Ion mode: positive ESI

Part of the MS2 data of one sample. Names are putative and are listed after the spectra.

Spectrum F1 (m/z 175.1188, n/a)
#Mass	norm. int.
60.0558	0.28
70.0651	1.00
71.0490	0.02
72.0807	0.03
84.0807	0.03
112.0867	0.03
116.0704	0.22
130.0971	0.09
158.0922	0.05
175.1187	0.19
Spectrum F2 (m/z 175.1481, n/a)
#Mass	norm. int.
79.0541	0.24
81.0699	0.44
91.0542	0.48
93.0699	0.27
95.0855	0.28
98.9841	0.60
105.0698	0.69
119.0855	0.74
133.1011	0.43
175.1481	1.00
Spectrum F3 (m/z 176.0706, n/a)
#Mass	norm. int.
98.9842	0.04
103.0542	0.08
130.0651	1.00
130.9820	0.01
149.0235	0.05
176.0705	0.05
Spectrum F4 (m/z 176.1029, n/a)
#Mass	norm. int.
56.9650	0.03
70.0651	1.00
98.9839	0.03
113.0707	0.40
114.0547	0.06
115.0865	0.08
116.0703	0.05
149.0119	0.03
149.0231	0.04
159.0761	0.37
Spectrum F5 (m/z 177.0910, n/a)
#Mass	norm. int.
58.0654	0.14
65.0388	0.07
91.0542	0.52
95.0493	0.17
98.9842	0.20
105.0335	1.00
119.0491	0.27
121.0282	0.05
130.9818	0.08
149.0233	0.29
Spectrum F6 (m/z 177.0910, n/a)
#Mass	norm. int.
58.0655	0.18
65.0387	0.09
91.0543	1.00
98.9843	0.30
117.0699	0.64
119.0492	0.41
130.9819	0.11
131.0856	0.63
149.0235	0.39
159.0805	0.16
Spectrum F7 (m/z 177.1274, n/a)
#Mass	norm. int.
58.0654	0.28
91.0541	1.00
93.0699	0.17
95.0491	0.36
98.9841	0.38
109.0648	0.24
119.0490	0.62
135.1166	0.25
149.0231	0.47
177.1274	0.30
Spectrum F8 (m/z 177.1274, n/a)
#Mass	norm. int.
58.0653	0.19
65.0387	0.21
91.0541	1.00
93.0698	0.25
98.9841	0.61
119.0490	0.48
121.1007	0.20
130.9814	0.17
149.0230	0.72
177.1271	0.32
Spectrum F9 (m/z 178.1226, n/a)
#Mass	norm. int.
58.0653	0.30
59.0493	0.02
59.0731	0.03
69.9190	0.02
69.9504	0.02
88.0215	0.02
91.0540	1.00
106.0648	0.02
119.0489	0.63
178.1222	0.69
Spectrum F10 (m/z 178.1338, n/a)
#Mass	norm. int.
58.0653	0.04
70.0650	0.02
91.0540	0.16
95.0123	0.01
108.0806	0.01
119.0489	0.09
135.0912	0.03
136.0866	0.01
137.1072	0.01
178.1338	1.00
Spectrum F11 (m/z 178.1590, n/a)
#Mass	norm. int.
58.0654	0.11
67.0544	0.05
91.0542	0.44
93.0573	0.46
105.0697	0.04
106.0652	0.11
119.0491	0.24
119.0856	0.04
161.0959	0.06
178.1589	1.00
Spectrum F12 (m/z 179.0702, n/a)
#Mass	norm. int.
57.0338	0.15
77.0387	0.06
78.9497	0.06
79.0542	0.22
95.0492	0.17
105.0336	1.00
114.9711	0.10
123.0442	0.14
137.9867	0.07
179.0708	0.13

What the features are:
F1 (175.1188): [M+H]+, C6H14N4O2, N=C(N)NCCCC(N)C(=O)O, Arginine [level 2]. (Organic acids and derivatives > Carboxylic acids and derivatives)
F2 (175.1481): Composition C13H19+; not identified further.
Structure candidates for C13H20O [M+H-H2O]+, most likely first: 0.10 Ionone, CC(=O)C=CC1C(C)=CCCC1(C)C; 0.06 2,4,7-Tridecatrienal, CCCCCC=CCC=CC=CC=O; 0.04 CCC=CC=CC=CC=CC(O)CC (in silico); 0.04 6-prop-1-en-2-yl-2,3,4,4a,5,6,7,8-octahydronaphthalen-2-ol, C=C(C)C1CCC2=CC(O)CCC2C1; 0.03 C=CC=CCC(O)C=CC=CCCC (in silico); 0.73 something else
F3 (176.0706): Ion C10H10NO2+, likely [M+H]+ of C10H9NO2; structure open. Confidence 0.97.
Structure candidates for C10H9NO2 [M+H]+, most likely first: 0.29 Indole-3-acetic acid, O=C(O)Cc1c[nH]c2ccccc12; 0.71 something else
F4 (176.1029): Citrulline, C6H13N3O3, [M+H]+, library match (level 2). SMILES NC(=O)NCCCC(N)C(=O)O. (Carboxylic acids and derivatives)
F5 (177.0910): Composition C11H13O2+; not identified further. Confidence 0.99.
F6 (177.0910): Composition C11H13O2+; not identified further.
F7 (177.1274): Composition C12H17O+; not identified further. Confidence 1.00.
F8 (177.1274): Composition C12H17O+; not identified further.
F9 (178.1226): Composition C11H16NO+; not identified further.
Structure candidates for C11H16NO [M]+, most likely first: 0.34 (3-formylphenyl)methyl-trimethylazanium, C[N+](C)(C)Cc1cccc(C=O)c1; 0.27 (2-formylphenyl)methyl-trimethylazanium, C[N+](C)(C)Cc1ccccc1C=O; 0.16 trimethyl(phenacyl)azanium, C[N+](C)(C)CC(=O)c1ccccc1; 0.04 (4-formylphenyl)methyl-trimethylazanium, C[N+](C)(C)Cc1ccc(C=O)cc1; 0.19 something else
F10 (178.1338): Composition C10H16N3+; not identified further.
F11 (178.1590): Ion C12H20N+, likely [M+H]+ of C12H19N; structure open. Class: Pyridines and derivatives. Confidence 0.99.
F12 (179.0702): Composition C10H11O3+; not identified further. Class: Benzene and substituted derivatives.
